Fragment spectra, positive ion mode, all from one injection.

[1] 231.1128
strong (>30%): 146.0961 [C10H12N+] 144.0806 [C10H10N+]
medium (5-30%): 231.1128 [C13H15N2O2+ precursor] 214.0846 202.0858 [C12H12NO2+] 187.1227 [C12H15N2+] 185.1070 [C12H13N2+] 170.0961 [C12H12N+] 158.0961 [C11H12N+]
weak (<5%): 163.8146 84.9591 72.0810
Assignment: Ion C13H15N2O2+, likely [M+H]+ of C13H14N2O2; structure open. (p = 0.96). Retention time: 2.1 min.

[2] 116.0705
strong (>30%): 70.0654 [C4H8N+ pyrrolinium (proline/pyrrolidine immonium)]
medium (5-30%): 116.0704 [C5H10NO2+ precursor] 92.9480 74.9378 56.9652
weak (<5%): 98.0965 74.0966 72.9374 57.9353
Assignment: [M+H]+ of C5H9NO2: Proline, O=C(O)C1CCCN1. Class: Carboxylic acids and derivatives. (p = 0.90). Retention time: 2.9 min.
Chance of each structure for C5H9NO2 [M+H]+: Proline, O=C(O)C1CCCN1, p=90%; other, p=10%

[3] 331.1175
strong (>30%): 221.0807 [C12H13O4+] 137.0232 [C7H5O3+]
medium (5-30%): 331.1186 [C18H19O6+ precursor]
weak (<5%): 296.0252 121.1012 95.0854 81.0699 [C6H9+]
Assignment: Ion C18H19O6+, likely [M+H]+ of C18H18O6; structure open. (p = 0.71). Retention time: 3.8 min.
Chance of each structure for C18H18O6 [M+H]+: 1,6-bis(2,4-dihydroxyphenyl)hexane-1,6-dione, O=C(CCCCC(=O)c1ccc(O)cc1O)c1ccc(O)cc1O, p=26%; 1,6-bis(3,5-dihydroxyphenyl)hexane-1,6-dione, O=C(CCCCC(=O)c1cc(O)cc(O)c1)c1cc(O)cc(O)c1, p=8%; 1,6-bis(3,4-dihydroxyphenyl)hexane-1,6-dione, O=C(CCCCC(=O)c1ccc(O)c(O)c1)c1ccc(O)c(O)c1, p=6%; 1,6-bis(2,5-dihydroxyphenyl)hexane-1,6-dione, O=C(CCCCC(=O)c1cc(O)ccc1O)c1cc(O)ccc1O, p=6%; other, p=54%

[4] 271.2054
strong (>30%): 271.2055 [C19H27O+ precursor] 253.1948 [C19H25+]
medium (5-30%): 239.0697 227.0333 225.1634 [C17H21+] 211.1474 [C16H19+] 211.0741 199.0388 197.1327 [C15H17+] 189.1268 [C13H17O+] 183.0803 173.1318 [C13H17+] 171.1166 [C13H15+] 165.0700 161.1323 [C12H17+] 159.1169 [C12H15+] 159.0798 [C11H11O+] 157.1010 [C12H13+] 155.0851 [C12H11+] 147.1173 145.1009 143.0843 141.0695 [C11H9+] 135.1164 133.1005 131.0857 [C10H11+] 119.0858 [C9H11+] 107.0854 [C8H11+] 105.0697 [C8H9+] 95.0856 [C7H11+] 93.0698 [C7H9+] 81.0700 [C6H9+] 79.0544 [C6H7+]
weak (<5%): 220.0762
Assignment: Composition C19H27O+; not identified further. (p = 1.00). Retention time: 4.1 min.
Chance of each structure: CC12CCC3C(CC(O)C4=CCCCC43C)C1CCC2=O as [M+H-H2O]+, p=10%; CC1=CC2=CCC3C(CCC4(C)C(=O)CCC34)C2CC1 as [M+H]+, p=9%; CC12CCC3C(=CC=C4CCCCC43C)C1CCC2=O as [M+H]+, p=6%; Androsta-3,5-dien-17-one, CC12CCC3C(CC=C4C=CCCC43C)C1CCC2=O as [M+H]+, p=3%; other, p=72%

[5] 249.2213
strong (>30%): 249.2212 [C17H29O+ precursor] 149.1325 [C11H17+] 135.1167 121.1011 109.1011 [C8H13+] 107.0855 [C8H11+] 95.0855 [C7H11+] 93.0699 [C7H9+] 81.0700 [C6H9+] 79.0544 [C6H7+] 67.0546 [C5H7+]
medium (5-30%): 231.2104 [C17H27+] 231.1755 231.1378 213.1639 189.1636 [C14H21+] 185.1326 175.1482 [C13H19+] 161.1321 [C12H17+] 149.0961 [C10H13O+] 147.1165 137.0961 [C9H13O+] 133.1012 131.0859 [C10H11+] 123.1169 [C9H15+] 119.0852 [C9H11+] 107.0491 [C7H7O+] 105.0697 [C8H9+] 97.1012 [C7H13+] 95.0490 [C6H7O+] 91.0544 [C7H7+] 83.0857 [C6H11+] 83.0492 [C5H7O+] 69.0702 [C5H9+] 55.0547 [C4H7+]
weak (<5%): 123.0440
Assignment: Composition C17H29O+; not identified further. (p = 1.00). Retention time: 4.5 min.

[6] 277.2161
strong (>30%): 277.2160 [C18H29O2+ precursor] 259.2419 149.1325 [C11H17+] 135.1166 121.1011 109.1011 [C8H13+] 107.0854 [C8H11+] 95.0855 [C7H11+] 93.0699 [C7H9+] 81.0700 [C6H9+] 67.0545 [C5H7+]
medium (5-30%): 259.2057 [C18H27O+] 241.1945 [C18H25+] 231.2107 [C17H27+] 231.1379 185.1323 177.1636 [C13H21+] 175.1484 [C13H19+] 163.1479 [C12H19+] 161.1328 [C12H17+] 159.1167 [C12H15+] 157.1011 147.1168 145.1010 133.1012 131.0851 [C10H11+] 123.1168 [C9H15+] 119.0852 [C9H11+] 105.0699 [C8H9+] 97.1013 [C7H13+] 97.0648 [C6H9O+] 91.0540 [C7H7+] 83.0856 [C6H11+] 79.0544 [C6H7+] 69.0702 [C5H9+] 55.0547 [C4H7+]
Assignment: Composition C18H29O2+; not identified further. Class: Fatty Acyls. (p = 1.00). Retention time: 4.6 min.

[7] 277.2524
strong (>30%): 277.2522 [C19H33O+ precursor] 259.2417 [C19H31+] 259.2055 149.1325 [C11H17+] 135.1167 121.1011 109.1011 [C8H13+] 107.0854 [C8H11+] 95.0855 [C7H11+] 93.0698 [C7H9+] 81.0700 [C6H9+] 67.0546 [C5H7+]
medium (5-30%): 241.1944 231.2103 [C17H27+] 185.1325 177.1639 [C13H21+] 175.1482 [C13H19+] 171.1166 163.1480 [C12H19+] 161.1326 [C12H17+] 159.1166 147.1166 145.1009 133.1009 131.0853 [C10H11+] 123.1168 [C9H15+] 119.0853 [C9H11+] 117.0699 [C9H9+] 105.0698 [C8H9+] 97.1010 [C7H13+] 97.0646 [C6H9O+] 91.0541 [C7H7+] 83.0857 [C6H11+] 79.0543 [C6H7+] 69.0701 [C5H9+] 55.0548 [C4H7+]
Assignment: Composition C19H33O+; not identified further. (p = 1.00). Retention time: 4.6 min.

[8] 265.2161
strong (>30%): 265.2160 [C17H29O2+ precursor] 247.2055 [C17H27O+] 147.1167 121.1011 95.0855 [C7H11+] 81.0700 [C6H9+]
medium (5-30%): 237.2207 [C16H29O+] 229.1947 [C17H25+] 219.1743 [C15H23O+] 201.1637 [C15H21+] 173.1323 161.1324 [C12H17+] 159.1166 151.1116 [C10H15O+] 149.1324 [C11H17+] 145.1009 137.1324 [C10H17+] 135.1167 133.1010 131.0853 [C10H11+] 123.1167 [C9H15+] 119.0855 [C9H11+] 109.1011 [C8H13+] 107.0854 [C8H11+] 105.0698 [C8H9+] 97.1011 [C7H13+] 97.0647 [C6H9O+] 93.0698 [C7H9+] 91.0542 [C7H7+] 83.0856 [C6H11+] 83.0492 [C5H7O+] 79.0543 [C6H7+] 71.0494 [C4H7O+] 69.0701 [C5H9+] 67.0545 [C5H7+] 55.0547 [C4H7+]
Assignment: Composition C17H29O2+; not identified further. Class: Fatty Acyls. (p = 1.00). Retention time: 4.7 min.

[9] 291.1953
strong (>30%): 291.1950 [C18H27O3+ precursor] 273.1846 [C18H25O2+]
medium (5-30%): 213.1631 207.1380 199.1482 161.0956 [C11H13O+] 157.1007 [C12H13+] 151.0751 149.1322 [C11H17+] 149.0958 [C10H13O+] 147.1169 147.0804 [C10H11O+] 145.1009 135.1167 135.0804 [C9H11O+] 133.1012 131.0851 [C10H11+] 123.0803 [C8H11O+] 121.1009 119.0854 [C9H11+] 117.0698 [C9H9+] 111.0803 109.1011 [C8H13+] 109.0647 [C7H9O+] 107.0856 [C8H11+] 105.0699 [C8H9+] 95.0854 [C7H11+] 95.0489 [C6H7O+] 93.0700 [C7H9+] 91.0540 [C7H7+] 83.0856 [C6H11+] 81.0700 [C6H9+] 79.0543 [C6H7+] 69.0702 [C5H9+] 67.0545 [C5H7+] 55.0547 [C4H7+]
Assignment: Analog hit: FA 18:2;O3 | [M+H-2H2O]+ | delta -2.0157 | -H2. That gives C18H27O3+. Treat the relationship as a lead only. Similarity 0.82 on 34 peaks. Retention time: 4.8 min.

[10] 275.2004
strong (>30%): 275.2003 [C18H27O2+ precursor] 133.1010 121.1010
medium (5-30%): 257.2271 257.1901 [C18H25O+] 239.1786 [C18H23+] 175.1473 [C13H19+] 173.1321 [C13H17+] 161.1322 [C12H17+] 159.1169 [C12H15+] 157.1014 [C12H13+] 149.1323 [C11H17+] 147.1168 145.1010 135.1167 131.0854 [C10H11+] 119.0854 [C9H11+] 109.1013 [C8H13+] 107.0854 [C8H11+] 105.0698 [C8H9+] 97.0646 [C6H9O+] 95.0855 [C7H11+] 93.0698 [C7H9+] 91.0542 [C7H7+] 83.0856 [C6H11+] 81.0700 [C6H9+] 79.0544 [C6H7+] 69.0701 [C5H9+] 67.0545 [C5H7+] 55.0547 [C4H7+]
weak (<5%): 229.1945 [C17H25+] 197.1310 183.1171 149.0959 [C10H13O+] 135.0807 [C9H11O+] 117.0695 [C9H9+]
Assignment: Composition C18H27O2+; not identified further. Class: Fatty Acyls. (p = 1.00). Retention time: 4.9 min.

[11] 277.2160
strong (>30%): 277.2158 [C18H29O2+ precursor] 259.2416 149.1324 [C11H17+] 135.1166 121.1010 109.1011 [C8H13+] 107.0854 [C8H11+] 95.0854 [C7H11+] 93.0698 [C7H9+] 81.0700 [C6H9+] 79.0543 [C6H7+] 67.0545 [C5H7+]
medium (5-30%): 259.2054 [C18H27O+] 241.1938 177.1636 [C13H21+] 175.1479 [C13H19+] 163.1479 [C12H19+] 161.1323 [C12H17+] 147.1165 145.1014 137.1322 [C10H17+] 133.1010 131.0853 [C10H11+] 123.1166 [C9H15+] 119.0855 [C9H11+] 105.0698 [C8H9+] 99.0804 [C6H11O+] 97.1011 [C7H13+] 97.0648 [C6H9O+] 91.0542 [C7H7+] 85.0649 [C5H9O+] 83.0856 [C6H11+] 71.0858 [C5H11+] 69.0701 [C5H9+] 57.0704 [C4H9+] 55.0547 [C4H7+]
Assignment: Composition C18H29O2+; not identified further. (p = 1.00). Retention time: 5.0 min.

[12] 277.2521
strong (>30%): 277.2520 [C19H33O+ precursor] 259.2418 [C19H31+] 149.1324 [C11H17+] 135.1166 121.1010 109.1011 [C8H13+] 107.0854 [C8H11+] 95.0854 [C7H11+] 93.0698 [C7H9+] 81.0700 [C6H9+] 67.0545 [C5H7+]
medium (5-30%): 185.1320 177.1637 [C13H21+] 175.1484 [C13H19+] 171.1167 163.1480 [C12H19+] 161.1325 [C12H17+] 147.1167 145.1010 137.1323 [C10H17+] 133.1010 123.1166 [C9H15+] 119.0853 [C9H11+] 105.0698 [C8H9+] 99.0804 [C6H11O+] 97.1011 [C7H13+] 97.0646 [C6H9O+] 91.0541 [C7H7+] 83.0856 [C6H11+] 79.0543 [C6H7+] 69.0702 [C5H9+] 57.0703 [C4H9+] 55.0547 [C4H7+]
weak (<5%): 259.2063 85.0649 [C5H9O+] 83.0493 [C5H7O+]
Assignment: Composition C19H33O+; not identified further. (p = 1.00). Retention time: 5.0 min.

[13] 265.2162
strong (>30%): 265.2162 [C17H29O2+ precursor] 121.1010 95.0855 [C7H11+] 81.0700 [C6H9+]
medium (5-30%): 247.2055 [C17H27O+] 237.2213 [C16H29O+] 229.1950 [C17H25+] 173.1326 161.1322 [C12H17+] 159.1166 149.1328 [C11H17+] 147.1166 145.1011 135.1168 133.1011 131.0853 [C10H11+] 123.1165 [C9H15+] 119.0854 [C9H11+] 117.0700 [C9H9+] 111.0804 [C7H11O+] 109.1012 [C8H13+] 107.0855 [C8H11+] 105.0696 [C8H9+] 97.1011 [C7H13+] 97.0647 [C6H9O+] 93.0699 [C7H9+] 91.0543 [C7H7+] 83.0855 [C6H11+] 83.0492 [C5H7O+] 81.0335 [C5H5O+] 79.0544 [C6H7+] 71.0494 [C4H7O+] 69.0701 [C5H9+] 67.0546 [C5H7+] 55.0548 [C4H7+]
weak (<5%): 187.1481 [C14H19+]
Assignment: Composition C17H29O2+; not identified further. Class: Fatty Acyls. (p = 1.00). Retention time: 5.1 min.

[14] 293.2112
strong (>30%): 293.2106 [C18H29O3+ precursor] 275.2006 [C18H27O2+] 151.1116 [C10H15O+] 133.1010 121.1009 107.0854 [C8H11+] 95.0855 [C7H11+] 93.0698 [C7H9+] 81.0699 [C6H9+] 67.0546 [C5H7+]
medium (5-30%): 257.1903 [C18H25O+] 219.1743 [C15H23O+] 201.1640 [C15H21+] 177.1273 [C12H17O+] 163.1117 [C11H15O+] 161.1322 [C12H17+] 159.1165 [C12H15+] 149.0958 [C10H13O+] 147.1168 145.1008 137.0960 [C9H13O+] 135.1165 131.0852 [C10H11+] 119.0855 [C9H11+] 109.1011 [C8H13+] 109.0647 [C7H9O+] 105.0697 [C8H9+] 99.0804 [C6H11O+] 97.0645 [C6H9O+] 95.0491 [C6H7O+] 91.0542 [C7H7+] 83.0856 [C6H11+] 83.0493 [C5H7O+] 79.0543 [C6H7+] 69.0701 [C5H9+] 55.0546 [C4H7+]
Assignment: Composition C18H29O3+; not identified further. Possibly formed in the source. (p = 1.00). Retention time: 5.1 min.

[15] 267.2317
strong (>30%): 267.2322 [C17H31O2+ precursor] 249.2211 [C17H29O+] 149.1324 [C11H17+] 135.1166 121.1010 109.1010 [C8H13+] 95.0854 [C7H11+] 83.0855 [C6H11+] 81.0699 [C6H9+] 67.0545 [C5H7+]
medium (5-30%): 249.1853 231.2104 [C17H27+] 175.1480 161.1321 147.1165 133.1009 123.1167 [C9H15+] 119.0850 [C9H11+] 111.0802 [C7H11O+] 109.0649 [C7H9O+] 107.0854 [C8H11+] 105.0696 [C8H9+] 97.1011 [C7H13+] 97.0648 [C6H9O+] 93.0699 [C7H9+] 91.0541 [C7H7+] 85.0648 [C5H9O+] 79.0543 [C6H7+] 71.0493 [C4H7O+] 69.0701 [C5H9+] 57.0702 [C4H9+] 57.0340 [C3H5O+] 55.0547 [C4H7+]
weak (<5%): 189.1636 [C14H21+] 123.0804 [C8H11O+] 83.0493 [C5H7O+]
Assignment: Composition C17H31O2+; not identified further. (p = 0.99). Retention time: 5.2 min.

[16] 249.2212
strong (>30%): 249.2216 [C17H29O+ precursor] 149.1325 [C11H17+] 135.1167 121.1011 109.1011 [C8H13+] 107.0854 [C8H11+] 95.0855 [C7H11+] 93.0699 [C7H9+] 81.0700 [C6H9+] 67.0545 [C5H7+]
medium (5-30%): 231.2106 [C17H27+] 231.1748 175.1483 [C13H19+] 147.1167 137.0958 [C9H13O+] 137.0594 133.1011 123.1167 [C9H15+] 119.0854 [C9H11+] 105.0698 [C8H9+] 97.1011 [C7H13+] 97.0648 [C6H9O+] 91.0542 [C7H7+] 83.0856 [C6H11+] 79.0544 [C6H7+] 69.0702 [C5H9+] 55.0547 [C4H7+]
weak (<5%): 213.1633 203.1794 [C15H23+] 163.1479 [C12H19+] 161.1325 [C12H17+] 151.1117 [C10H15O+] 149.0962 [C10H13O+] 137.1322 [C10H17+] 131.0854 [C10H11+] 111.0803 [C7H11O+]
Assignment: Composition C17H29O+; not identified further. (p = 1.00). Retention time: 5.2 min.

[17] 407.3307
strong (>30%): 407.3314 [C29H43O+ precursor] 205.1586 [C14H21O+] 201.1635 [C15H21+] 189.1635 [C14H21+] 187.1478 [C14H19+] 175.1481 [C13H19+] 133.1010 121.1009 107.0853 [C8H11+] 95.0855 [C7H11+] 81.0699 [C6H9+]
medium (5-30%): 389.3213 [C29H41+] 255.2109 [C19H27+] 215.1789 [C16H23+] 213.1643 [C16H21+] 203.1791 [C15H23+] 199.1483 [C15H19+] 185.1322 [C14H17+] 177.1638 [C13H21+] 173.1323 [C13H17+] 171.1168 [C13H15+] 163.1476 [C12H19+] 161.1324 [C12H17+] 159.1164 [C12H15+] 157.1012 [C12H13+] 149.1322 [C11H17+] 147.1167 145.1010 135.1166 131.0854 [C10H11+] 123.1169 [C9H15+] 119.0853 [C9H11+] 109.1011 [C8H13+] 105.0698 [C8H9+] 93.0699 [C7H9+] 69.0702 [C5H9+]
Assignment: Composition C29H43O+; not identified further. Class: Prenol lipids. (p = 0.94). Retention time: 5.3 min.

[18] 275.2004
strong (>30%): 275.2003 [C18H27O2+ precursor]
medium (5-30%): 257.1898 [C18H25O+] 229.1944 [C17H25+] 173.1318 [C13H17+] 161.1322 [C12H17+] 159.1166 [C12H15+] 149.0957 [C10H13O+] 147.1167 145.1012 135.1167 133.1010 131.0855 [C10H11+] 121.1009 119.0855 [C9H11+] 109.1011 [C8H13+] 107.0854 [C8H11+] 105.0697 [C8H9+] 95.0854 [C7H11+] 93.0699 [C7H9+] 91.0541 [C7H7+] 83.0857 [C6H11+] 81.0699 [C6H9+] 79.0544 [C6H7+] 69.0701 [C5H9+] 67.0546 [C5H7+] 55.0547 [C4H7+]
weak (<5%): 257.2251 239.1783 177.1272 [C12H17O+] 175.1476 [C13H19+] 171.1165 [C13H15+] 169.1011 163.1116 [C11H15O+] 157.1008 [C12H13+] 135.0805 [C9H11O+] 117.0696 [C9H9+]
Assignment: Composition C18H27O2+; not identified further. Class: Fatty Acyls. (p = 1.00). Retention time: 5.3 min.

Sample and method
Source given for the study: environmental samples
Instrument: Q Exactive
Sample: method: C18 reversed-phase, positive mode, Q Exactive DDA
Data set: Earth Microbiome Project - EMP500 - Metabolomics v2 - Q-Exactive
